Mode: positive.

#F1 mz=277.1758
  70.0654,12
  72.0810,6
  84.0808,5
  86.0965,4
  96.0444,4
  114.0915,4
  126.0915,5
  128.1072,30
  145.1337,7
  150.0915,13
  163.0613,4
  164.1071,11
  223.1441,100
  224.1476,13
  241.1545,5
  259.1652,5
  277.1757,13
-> C12H25N2O5+; most likely C12H24N2O5 as [M+H]+. No structure assigned. Retention time: 0.3 min.
Candidates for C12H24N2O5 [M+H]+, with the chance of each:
0.15 CC(=O)NCCCCCNCC(=O)C(O)C(O)CO (in silico)
0.05 CC(=O)NCCCCCNCC1(O)OCC(O)C1O (in silico)
0.80 not listed
Peak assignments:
277.1757 = C12H25N2O5+ (precursor)
259.1652 = C12H23N2O4+ (loss of H2O)
241.1545 = C12H21N2O3+ (loss of 2 H2O)
223.1441 = C12H19N2O2+ (loss of 3 H2O)
164.1071 = C10H14NO+
150.0915 = C9H12NO+
145.1337 = C7H17N2O+
128.1072 = C7H14NO+
126.0915 = C7H12NO+
86.0965 = C5H12N+
84.0808 = C5H10N+
72.0810 = C4H10N+
70.0654 = C4H8N+

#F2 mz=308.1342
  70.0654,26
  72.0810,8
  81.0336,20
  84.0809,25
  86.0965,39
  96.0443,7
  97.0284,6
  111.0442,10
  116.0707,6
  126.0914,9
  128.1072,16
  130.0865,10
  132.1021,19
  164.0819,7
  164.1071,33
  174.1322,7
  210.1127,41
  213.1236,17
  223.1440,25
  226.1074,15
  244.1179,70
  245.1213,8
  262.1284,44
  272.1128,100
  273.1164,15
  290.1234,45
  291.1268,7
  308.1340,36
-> C12H22NO8+; most likely C12H21NO8 as [M+H]+. No structure assigned. Likely class: Carboxylic acids and derivatives. Retention time: 0.4 min.
Candidates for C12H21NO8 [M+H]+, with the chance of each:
0.14 CC(C)CC(NC(=O)C1OC(O)C(O)C(O)C1O)C(=O)O (in silico)
0.03 CCC(C)C(NC(=O)C1OC(O)C(O)C(O)C1O)C(=O)O (in silico)
0.83 not listed
Peak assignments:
308.1340 = C12H22NO8+ (precursor)
290.1234 = C12H20NO7+ (loss of H2O)
272.1128 = C12H18NO6+ (loss of 2 H2O)
262.1284 = C11H20NO6+ (loss of CH2O2)
244.1179 = C11H18NO5+ (loss of CH2O2 + H2O)
226.1074 = C11H16NO4+ (loss of CH6O4)
210.1127 = C11H16NO3+ (loss of CH6O5)
164.1071 = C10H14NO+
132.1021 = C6H14NO2+
130.0865 = C6H12NO2+
128.1072 = C7H14NO+
126.0914 = C7H12NO+
116.0707 = C5H10NO2+
111.0442 = C6H7O2+
97.0284 = C5H5O2+
96.0443 = C5H6NO+
86.0965 = C5H12N+
84.0809 = C5H10N+
81.0336 = C5H5O+
72.0810 = C4H10N+
70.0654 = C4H8N+

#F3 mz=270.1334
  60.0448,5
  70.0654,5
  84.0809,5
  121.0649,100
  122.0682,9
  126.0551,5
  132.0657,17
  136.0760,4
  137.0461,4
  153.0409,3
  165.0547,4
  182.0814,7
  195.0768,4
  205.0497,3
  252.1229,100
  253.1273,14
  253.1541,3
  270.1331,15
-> C13H20NO5+; most likely C13H19NO5 as [M+H]+. No structure assigned. Retention time: 0.4 min.
Peak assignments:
270.1331 = C13H20NO5+ (precursor)
252.1229 = C13H18NO4+ (loss of H2O)
182.0814 = C9H12NO3+ (loss of C4H8O2)
136.0760 = C8H10NO+
132.0657 = C5H10NO3+
126.0551 = C6H8NO2+
121.0649 = C8H9O+
84.0809 = C5H10N+
70.0654 = C4H8N+
60.0448 = C2H6NO+

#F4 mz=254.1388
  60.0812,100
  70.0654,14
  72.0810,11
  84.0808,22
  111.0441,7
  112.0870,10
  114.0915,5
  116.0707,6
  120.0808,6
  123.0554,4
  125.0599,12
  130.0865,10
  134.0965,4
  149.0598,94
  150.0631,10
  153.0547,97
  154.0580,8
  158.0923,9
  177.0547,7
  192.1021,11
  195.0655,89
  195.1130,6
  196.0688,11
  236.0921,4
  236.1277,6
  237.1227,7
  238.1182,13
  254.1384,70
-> Ion formula C13H20NO4+; adduct and structure open. Retention time: 0.5 min.
Peak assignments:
254.1384 = C13H20NO4+ (precursor)
236.1277 = C13H18NO3+ (loss of H2O)
195.0655 = C10H11O4+ (loss of C3H9N)
192.1021 = C11H14NO2+ (loss of C2H6O2)
177.0547 = C10H9O3+ (loss of C3H11NO)
153.0547 = C8H9O3+
149.0598 = C9H9O2+
134.0965 = C9H12N+
130.0865 = C6H12NO2+
125.0599 = C7H9O2+
120.0808 = C8H10N+
116.0707 = C5H10NO2+
114.0915 = C6H12NO+
111.0441 = C6H7O2+
84.0808 = C5H10N+
72.0810 = C4H10N+
70.0654 = C4H8N+
60.0812 = C3H10N+

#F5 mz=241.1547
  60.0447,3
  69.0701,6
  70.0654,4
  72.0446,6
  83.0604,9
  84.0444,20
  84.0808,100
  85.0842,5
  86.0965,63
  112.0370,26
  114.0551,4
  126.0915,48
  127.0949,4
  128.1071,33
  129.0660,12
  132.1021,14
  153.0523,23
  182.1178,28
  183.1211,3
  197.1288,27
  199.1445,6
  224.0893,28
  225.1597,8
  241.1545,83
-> Ion formula C12H21N2O3+; adduct and structure open. Retention time: 0.6 min.
Peak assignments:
241.1545 = C12H21N2O3+ (precursor)
199.1445 = C10H19N2O2+ (loss of C2H2O)
197.1288 = C10H17N2O2+ (loss of C2H4O)
182.1178 = C10H16NO2+ (loss of C2H5NO)
132.1021 = C6H14NO2+
129.0660 = C5H9N2O2+
128.1071 = C7H14NO+
126.0915 = C7H12NO+
86.0965 = C5H12N+
84.0808 = C5H10N+
84.0444 = C4H6NO+
83.0604 = C4H7N2+
72.0446 = C3H6NO+
69.0701 = C5H9+

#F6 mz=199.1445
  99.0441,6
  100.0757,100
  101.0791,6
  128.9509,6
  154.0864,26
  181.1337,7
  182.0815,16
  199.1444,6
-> Ion formula C10H19N2O2+; adduct and structure open. Retention time: 0.6 min.
Peak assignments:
199.1444 = C10H19N2O2+ (precursor)
181.1337 = C10H17N2O+ (loss of H2O)
154.0864 = C8H12NO2+ (loss of C2H7N)
100.0757 = C5H10NO+ (loss of C5H9NO)
99.0441 = C5H7O2+

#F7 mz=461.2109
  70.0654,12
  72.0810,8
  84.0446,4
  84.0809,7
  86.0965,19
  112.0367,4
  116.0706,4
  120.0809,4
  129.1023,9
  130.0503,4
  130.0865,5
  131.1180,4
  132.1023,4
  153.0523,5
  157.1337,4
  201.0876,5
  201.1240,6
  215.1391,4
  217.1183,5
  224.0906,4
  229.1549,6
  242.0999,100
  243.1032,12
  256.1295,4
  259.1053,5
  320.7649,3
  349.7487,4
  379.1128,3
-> Ion formula C18H34N2NaO10+; adduct and structure open. Retention time: 0.6 min.
Peak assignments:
242.0999 = C9H17NNaO5+
229.1549 = C11H21N2O3+
217.1183 = C9H17N2O4+
201.1240 = C9H17N2O3+
201.0876 = C8H13N2O4+
157.1337 = C8H17N2O+
153.0523 = C6H10NaO3+
130.0865 = C6H12NO2+
129.1023 = C6H13N2O+
116.0706 = C5H10NO2+
86.0965 = C5H12N+
84.0809 = C5H10N+
84.0446 = C4H6NO+
72.0810 = C4H10N+
70.0654 = C4H8N+

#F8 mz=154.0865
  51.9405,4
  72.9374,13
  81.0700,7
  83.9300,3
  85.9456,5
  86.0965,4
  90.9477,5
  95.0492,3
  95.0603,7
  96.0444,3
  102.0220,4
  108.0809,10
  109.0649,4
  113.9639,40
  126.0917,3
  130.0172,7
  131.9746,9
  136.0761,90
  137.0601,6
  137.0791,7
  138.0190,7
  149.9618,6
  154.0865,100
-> Ion formula C8H12NO2+; adduct and structure open. Retention time: 0.7 min.
Candidates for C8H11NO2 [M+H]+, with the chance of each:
0.06 4-Deoxypyridoxine, Cc1ncc(CO)c(C)c1O
0.04 2-(hydroxymethyl)-3,5-dimethyl-3H-pyridin-4-one, CC1=CN=C(CO)C(C)C1=O
0.90 not listed
Peak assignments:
154.0865 = C8H12NO2+ (precursor)
137.0601 = C8H9O2+ (loss of NH3)
136.0761 = C8H10NO+ (loss of H2O)
109.0649 = C7H9O+ (loss of CH3NO)
108.0809 = C7H10N+ (loss of CH2O2)
81.0700 = C6H9+ (loss of C2H3NO2)

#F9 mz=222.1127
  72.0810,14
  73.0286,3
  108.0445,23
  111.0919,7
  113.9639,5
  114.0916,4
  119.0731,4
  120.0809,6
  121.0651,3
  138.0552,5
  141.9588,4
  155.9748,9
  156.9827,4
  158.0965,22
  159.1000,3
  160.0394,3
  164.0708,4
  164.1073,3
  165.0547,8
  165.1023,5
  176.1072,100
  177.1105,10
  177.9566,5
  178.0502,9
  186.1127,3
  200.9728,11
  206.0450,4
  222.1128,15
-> C12H16NO3+; most likely C12H15NO3 as [M+H]+. No structure assigned. Retention time: 0.7 min.
Candidates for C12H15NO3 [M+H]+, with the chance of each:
0.10 2-(2-oxopropylamino)-3-phenylpropanoic acid, CC(=O)CNC(Cc1ccccc1)C(=O)O
0.05 2-(cyclopropylamino)-3-(4-hydroxyphenyl)propanoic acid, O=C(O)C(Cc1ccc(O)cc1)NC1CC1
0.85 not listed
Peak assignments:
222.1128 = C12H16NO3+ (precursor)
178.0502 = C9H8NO3+ (loss of C3H8)
176.1072 = C11H14NO+ (loss of CH2O2)
165.0547 = C9H9O3+ (loss of C3H7N)
158.0965 = C11H12N+ (loss of CH2O2 + H2O)
138.0552 = C7H8NO2+ (loss of C5H8O)
120.0809 = C8H10N+
114.0916 = C6H12NO+
108.0445 = C6H6NO+
72.0810 = C4H10N+

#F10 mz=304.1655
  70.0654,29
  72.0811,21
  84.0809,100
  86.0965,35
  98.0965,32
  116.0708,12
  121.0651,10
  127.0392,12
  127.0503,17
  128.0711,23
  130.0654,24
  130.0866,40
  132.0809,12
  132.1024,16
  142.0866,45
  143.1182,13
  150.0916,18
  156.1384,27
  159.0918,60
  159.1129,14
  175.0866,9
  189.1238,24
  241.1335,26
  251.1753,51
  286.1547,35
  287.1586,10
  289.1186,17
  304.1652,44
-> C16H22N3O3+; most likely C16H21N3O3 as [M+H]+. No structure assigned. Retention time: 0.8 min.
Peak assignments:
304.1652 = C16H22N3O3+ (precursor)
286.1547 = C16H20N3O2+ (loss of H2O)
241.1335 = C15H17N2O+ (loss of CH5NO2)
189.1238 = C8H17N2O3+
175.0866 = C10H11N2O+
159.1129 = C7H15N2O2+
159.0918 = C10H11N2+
156.1384 = C9H18NO+
150.0916 = C9H12NO+
143.1182 = C7H15N2O+
142.0866 = C7H12NO2+
132.1024 = C6H14NO2+
132.0809 = C9H10N+
130.0866 = C6H12NO2+
130.0654 = C9H8N+
128.0711 = C6H10NO2+
127.0503 = C5H7N2O2+
127.0392 = C6H7O3+
121.0651 = C8H9O+
116.0708 = C5H10NO2+
98.0965 = C6H12N+
86.0965 = C5H12N+
84.0809 = C5H10N+
72.0811 = C4H10N+
70.0654 = C4H8N+

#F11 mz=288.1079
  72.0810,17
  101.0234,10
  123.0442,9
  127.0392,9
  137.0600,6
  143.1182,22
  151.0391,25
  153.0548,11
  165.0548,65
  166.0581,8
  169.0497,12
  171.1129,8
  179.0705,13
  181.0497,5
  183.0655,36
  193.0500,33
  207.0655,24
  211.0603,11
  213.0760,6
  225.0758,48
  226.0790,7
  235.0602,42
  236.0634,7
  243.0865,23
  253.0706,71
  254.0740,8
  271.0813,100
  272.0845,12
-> Ion formula C12H18NO7+; adduct and structure open. Retention time: 0.9 min.
Peak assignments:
271.0813 = C12H15O7+ (loss of NH3)
253.0706 = C12H13O6+ (loss of H2O + NH3)
243.0865 = C11H15O6+ (loss of CH3NO)
235.0602 = C12H11O5+ (loss of 2 H2O + NH3)
225.0758 = C11H13O5+ (loss of CH5NO2)
213.0760 = C10H13O5+ (loss of C2H5NO2)
211.0603 = C10H11O5+ (loss of C2H7NO2)
207.0655 = C11H11O4+ (loss of CH7NO3)
193.0500 = C10H9O4+ (loss of C2H9NO3)
183.0655 = C9H11O4+
181.0497 = C9H9O4+
179.0705 = C10H11O3+
169.0497 = C8H9O4+
165.0548 = C9H9O3+
153.0548 = C8H9O3+
151.0391 = C8H7O3+
137.0600 = C8H9O2+
127.0392 = C6H7O3+
123.0442 = C7H7O2+
101.0234 = C4H5O3+

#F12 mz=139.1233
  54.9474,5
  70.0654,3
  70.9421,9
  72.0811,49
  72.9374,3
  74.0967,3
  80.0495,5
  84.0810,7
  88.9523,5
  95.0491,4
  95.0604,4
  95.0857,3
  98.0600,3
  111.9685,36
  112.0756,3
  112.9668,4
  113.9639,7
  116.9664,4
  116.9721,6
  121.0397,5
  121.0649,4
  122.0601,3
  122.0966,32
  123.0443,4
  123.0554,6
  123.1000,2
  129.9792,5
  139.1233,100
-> Ion formula C8H15N2+; adduct and structure open. May be an in-source fragment. Retention time: 1.0 min.
Peak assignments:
139.1233 = C8H15N2+ (precursor)
122.0966 = C8H12N+ (loss of NH3)
95.0857 = C7H11+ (loss of CH4N2)
95.0604 = C5H7N2+ (loss of C3H8)
84.0810 = C5H10N+ (loss of C3H5N)
80.0495 = C5H6N+ (loss of C3H9N)
74.0967 = C4H12N+ (loss of C4H3N)
72.0811 = C4H10N+ (loss of C4H5N)
70.0654 = C4H8N+ (loss of C4H7N)

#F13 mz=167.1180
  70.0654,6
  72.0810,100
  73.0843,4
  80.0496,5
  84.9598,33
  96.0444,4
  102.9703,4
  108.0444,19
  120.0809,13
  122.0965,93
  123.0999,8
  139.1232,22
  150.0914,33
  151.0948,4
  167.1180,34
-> Ion formula C9H15N2O+; adduct and structure open. Retention time: 1.0 min.
Candidates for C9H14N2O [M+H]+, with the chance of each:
0.12 NCCCCn1cccc1C=O (in silico)
0.04 NCCCCc1ccc(C=O)[nH]1 (in silico)
0.84 not listed
Peak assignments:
167.1180 = C9H15N2O+ (precursor)
150.0914 = C9H12NO+ (loss of NH3)
139.1232 = C8H15N2+ (loss of CO)
122.0965 = C8H12N+ (loss of CH3NO)
120.0809 = C8H10N+ (loss of CH5NO)
108.0444 = C6H6NO+ (loss of C3H9N)
80.0496 = C5H6N+ (loss of C4H9NO)
72.0810 = C4H10N+ (loss of C5H5NO)
70.0654 = C4H8N+ (loss of C5H7NO)

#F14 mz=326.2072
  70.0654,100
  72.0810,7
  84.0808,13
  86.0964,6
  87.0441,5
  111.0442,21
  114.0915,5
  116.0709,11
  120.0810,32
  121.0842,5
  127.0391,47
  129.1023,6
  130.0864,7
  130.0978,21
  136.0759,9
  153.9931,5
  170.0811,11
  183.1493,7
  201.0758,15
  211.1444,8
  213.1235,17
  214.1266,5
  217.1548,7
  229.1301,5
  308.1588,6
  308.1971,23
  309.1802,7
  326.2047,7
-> C16H28N3O4+; most likely C16H27N3O4 as [M+H]+. No structure assigned. Retention time: 1.0 min.
Candidates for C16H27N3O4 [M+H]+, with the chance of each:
0.30 Ile-Pro-Pro, CCC(C)C(N)C(=O)N1CCCC1C(=O)N1CCCC1C(=O)O
0.22 Leu-Pro-Pro, CC(C)CC(N)C(=O)N1CCCC1C(=O)N1CCCC1C(=O)O
0.04 Pro-Ile-Pro, CCC(C)C(NC(=O)C1CCCN1)C(=O)N1CCCC1C(=O)O
0.44 not listed
Peak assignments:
326.2047 = C16H28N3O4+ (precursor)
309.1802 = C16H25N2O4+ (loss of NH3)
308.1971 = C16H26N3O3+ (loss of H2O)
217.1548 = C10H21N2O3+
213.1235 = C10H17N2O3+
211.1444 = C11H19N2O2+
183.1493 = C10H19N2O+
170.0811 = C8H12NO3+
136.0759 = C8H10NO+
130.0978 = C5H12N3O+
130.0864 = C6H12NO2+
129.1023 = C6H13N2O+
127.0391 = C6H7O3+
120.0810 = C8H10N+
116.0709 = C5H10NO2+
114.0915 = C6H12NO+
111.0442 = C6H7O2+
87.0441 = C4H7O2+
86.0964 = C5H12N+
84.0808 = C5H10N+
72.0810 = C4H10N+
70.0654 = C4H8N+

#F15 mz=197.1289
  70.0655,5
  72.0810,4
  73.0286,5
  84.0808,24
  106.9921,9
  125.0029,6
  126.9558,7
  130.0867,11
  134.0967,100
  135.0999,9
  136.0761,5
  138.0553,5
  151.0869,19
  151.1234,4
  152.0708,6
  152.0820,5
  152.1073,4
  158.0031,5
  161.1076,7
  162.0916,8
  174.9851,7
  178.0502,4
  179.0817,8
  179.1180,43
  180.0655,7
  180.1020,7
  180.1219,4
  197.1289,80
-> Ion formula C10H17N2O2+; adduct and structure open. Retention time: 1.1 min.
Peak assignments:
197.1289 = C10H17N2O2+ (precursor)
180.1020 = C10H14NO2+ (loss of NH3)
179.1180 = C10H15N2O+ (loss of H2O)
162.0916 = C10H12NO+ (loss of H2O + NH3)
161.1076 = C10H13N2+ (loss of 2 H2O)
152.0708 = C8H10NO2+ (loss of C2H7N)
151.1234 = C9H15N2+ (loss of CH2O2)
151.0869 = C8H11N2O+ (loss of C2H6O)
138.0553 = C7H8NO2+ (loss of C3H9N)
136.0761 = C8H10NO+ (loss of C2H7NO)
134.0967 = C9H12N+ (loss of CH5NO2)
130.0867 = C6H12NO2+ (loss of C4H5N)
84.0808 = C5H10N+
73.0286 = C3H5O2+
70.0655 = C4H8N+

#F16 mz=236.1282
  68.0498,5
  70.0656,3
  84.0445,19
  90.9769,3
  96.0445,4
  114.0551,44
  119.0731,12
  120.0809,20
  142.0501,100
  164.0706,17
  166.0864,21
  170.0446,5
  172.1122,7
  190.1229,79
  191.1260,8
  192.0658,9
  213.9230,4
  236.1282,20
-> C13H18NO3+; most likely C13H17NO3 as [M+H]+. No structure assigned. Likely class: Carboxylic acids and derivatives. Retention time: 1.1 min.
Peak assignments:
236.1282 = C13H18NO3+ (precursor)
192.0658 = C10H10NO3+ (loss of C3H8)
190.1229 = C12H16NO+ (loss of CH2O2)
172.1122 = C12H14N+ (loss of CH2O2 + H2O)
166.0864 = C9H12NO2+ (loss of C4H6O)
164.0706 = C9H10NO2+ (loss of C4H8O)
142.0501 = C6H8NO3+ (loss of C7H10)
120.0809 = C8H10N+
119.0731 = C8H9N+•
114.0551 = C5H8NO2+
84.0445 = C4H6NO+
68.0498 = C4H6N+

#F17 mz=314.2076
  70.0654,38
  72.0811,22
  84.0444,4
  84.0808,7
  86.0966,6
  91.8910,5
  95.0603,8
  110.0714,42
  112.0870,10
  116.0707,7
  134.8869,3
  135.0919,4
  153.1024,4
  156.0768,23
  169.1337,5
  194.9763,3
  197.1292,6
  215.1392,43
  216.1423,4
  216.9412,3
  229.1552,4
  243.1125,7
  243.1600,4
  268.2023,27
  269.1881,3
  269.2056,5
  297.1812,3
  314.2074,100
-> C15H28N3O4+; most likely C15H27N3O4 as [M+H]+. No structure assigned. Retention time: 1.1 min.
Peak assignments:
314.2074 = C15H28N3O4+ (precursor)
297.1812 = C15H25N2O4+ (loss of NH3)
268.2023 = C14H26N3O2+ (loss of CH2O2)
243.1600 = C13H23O4+ (loss of C2H5N3)
229.1552 = C11H21N2O3+ (loss of C4H7NO)
215.1392 = C10H19N2O3+ (loss of C5H9NO)
197.1292 = C10H17N2O2+
169.1337 = C9H17N2O+
156.0768 = C6H10N3O2+
153.1024 = C8H13N2O+
135.0919 = C8H11N2+
116.0707 = C5H10NO2+
112.0870 = C5H10N3+
110.0714 = C5H8N3+
95.0603 = C5H7N2+
86.0966 = C5H12N+
84.0808 = C5H10N+
84.0444 = C4H6NO+
72.0811 = C4H10N+
70.0654 = C4H8N+

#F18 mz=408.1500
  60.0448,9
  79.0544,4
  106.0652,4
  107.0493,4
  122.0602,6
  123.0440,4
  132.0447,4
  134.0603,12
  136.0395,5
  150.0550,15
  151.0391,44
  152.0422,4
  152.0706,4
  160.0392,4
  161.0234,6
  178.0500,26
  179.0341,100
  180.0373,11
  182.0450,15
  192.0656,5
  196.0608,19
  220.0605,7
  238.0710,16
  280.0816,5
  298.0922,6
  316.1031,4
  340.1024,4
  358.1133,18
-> Ion formula C16H26NO11+; adduct and structure open. Retention time: 1.2 min.
Peak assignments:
358.1133 = C15H20NO9+ (loss of CH6O2)
340.1024 = C15H18NO8+ (loss of CH8O3)
298.0922 = C13H16NO7+
280.0816 = C13H14NO6+
220.0605 = C11H10NO4+
196.0608 = C9H10NO4+
192.0656 = C10H10NO3+
182.0450 = C8H8NO4+
179.0341 = C9H7O4+
178.0500 = C9H8NO3+
161.0234 = C9H5O3+
151.0391 = C8H7O3+
150.0550 = C8H8NO2+
136.0395 = C7H6NO2+
134.0603 = C8H8NO+
132.0447 = C8H6NO+
122.0602 = C7H8NO+
107.0493 = C7H7O+
60.0448 = C2H6NO+

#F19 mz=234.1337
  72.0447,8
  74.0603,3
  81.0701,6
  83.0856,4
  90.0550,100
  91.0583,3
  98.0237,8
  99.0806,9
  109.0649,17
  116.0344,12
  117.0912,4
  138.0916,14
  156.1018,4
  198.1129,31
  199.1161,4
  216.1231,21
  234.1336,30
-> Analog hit: pantothenic acid | CC(C)(CO)C(O)C(=O)NCCC(=O)O | [M+H]+ | delta +14.0157 | +CH2. Ion C10H20NO5+, neutral C10H19NO5. The formula is firmer than the structure. Retention time: 1.3 min.
Peak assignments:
234.1336 = C10H20NO5+ (precursor)
216.1231 = C10H18NO4+ (loss of H2O)
198.1129 = C10H16NO3+ (loss of 2 H2O)
156.1018 = C8H14NO2+ (loss of C2H6O3)
138.0916 = C8H12NO+ (loss of C2H8O4)
117.0912 = C6H13O2+
116.0344 = C4H6NO3+
109.0649 = C7H9O+
99.0806 = C6H11O+
98.0237 = C4H4NO2+
90.0550 = C3H8NO2+
83.0856 = C6H11+
81.0701 = C6H9+
74.0603 = C3H8NO+
72.0447 = C3H6NO+

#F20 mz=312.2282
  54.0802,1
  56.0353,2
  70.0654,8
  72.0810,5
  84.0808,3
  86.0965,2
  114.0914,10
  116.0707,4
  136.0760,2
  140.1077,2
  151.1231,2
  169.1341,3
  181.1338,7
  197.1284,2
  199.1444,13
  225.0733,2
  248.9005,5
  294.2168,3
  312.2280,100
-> Ion formula C16H30N3O3+; adduct and structure open. Retention time: 1.4 min.
Candidates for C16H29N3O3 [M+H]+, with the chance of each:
0.13 CNC(C(=O)N1CCCC1C(=O)NC(C=O)C(C)C)C(C)C
0.87 not listed
Peak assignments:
312.2280 = C16H30N3O3+ (precursor)
294.2168 = C16H28N3O2+ (loss of H2O)
199.1444 = C10H19N2O2+
197.1284 = C10H17N2O2+
181.1338 = C10H17N2O+
169.1341 = C9H17N2O+
151.1231 = C9H15N2+
140.1077 = C8H14NO+
136.0760 = C8H10NO+
116.0707 = C5H10NO2+
114.0914 = C6H12NO+
86.0965 = C5H12N+
84.0808 = C5H10N+
72.0810 = C4H10N+
70.0654 = C4H8N+

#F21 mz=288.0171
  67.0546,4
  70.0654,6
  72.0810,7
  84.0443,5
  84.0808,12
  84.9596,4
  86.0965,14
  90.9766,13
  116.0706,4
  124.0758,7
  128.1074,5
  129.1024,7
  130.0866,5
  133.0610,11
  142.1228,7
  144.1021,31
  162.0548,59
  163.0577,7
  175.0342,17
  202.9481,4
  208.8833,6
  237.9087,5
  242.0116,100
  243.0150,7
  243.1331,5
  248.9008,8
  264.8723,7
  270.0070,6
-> C10H10NO7S+; most likely C10H9NO7S as [M+H]+. No structure assigned. Retention time: 1.4 min.
Candidates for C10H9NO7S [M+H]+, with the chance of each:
0.11 O=C(O)CC1C(=O)Nc2ccc(OS(=O)(=O)O)cc21 (in silico)
0.89 not listed
Peak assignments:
270.0070 = C10H8NO6S+ (loss of H2O)
242.0116 = C9H8NO5S+ (loss of CH2O2)
162.0548 = C9H8NO2+
124.0758 = C7H10NO+
84.0443 = C4H6NO+

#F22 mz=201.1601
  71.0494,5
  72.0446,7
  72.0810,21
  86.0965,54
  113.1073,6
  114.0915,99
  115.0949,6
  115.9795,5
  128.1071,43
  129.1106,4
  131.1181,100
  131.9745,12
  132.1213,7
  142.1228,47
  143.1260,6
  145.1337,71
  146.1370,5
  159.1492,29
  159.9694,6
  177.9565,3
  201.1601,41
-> C10H21N2O2+; most likely C10H20N2O2 as [M+H]+. No structure assigned. Retention time: 1.5 min.
Peak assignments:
201.1601 = C10H21N2O2+ (precursor)
159.1492 = C8H19N2O+ (loss of C2H2O)
145.1337 = C7H17N2O+ (loss of C3H4O)
142.1228 = C8H16NO+ (loss of C2H5NO)
131.1181 = C6H15N2O+ (loss of C4H6O)
128.1071 = C7H14NO+ (loss of C3H7NO)
114.0915 = C6H12NO+ (loss of C4H9NO)
113.1073 = C6H13N2+ (loss of C4H8O2)
86.0965 = C5H12N+
72.0810 = C4H10N+
72.0446 = C3H6NO+
71.0494 = C4H7O+

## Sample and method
Organism: Homo sapiens
Acquired on: Q Exactive
Study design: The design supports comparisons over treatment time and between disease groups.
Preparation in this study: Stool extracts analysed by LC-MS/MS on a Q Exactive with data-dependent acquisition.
Clinical group: Crohn's disease
Material: feces
Time: week 6
Study: Untargeted Metabolomics Samples UCSD
Repository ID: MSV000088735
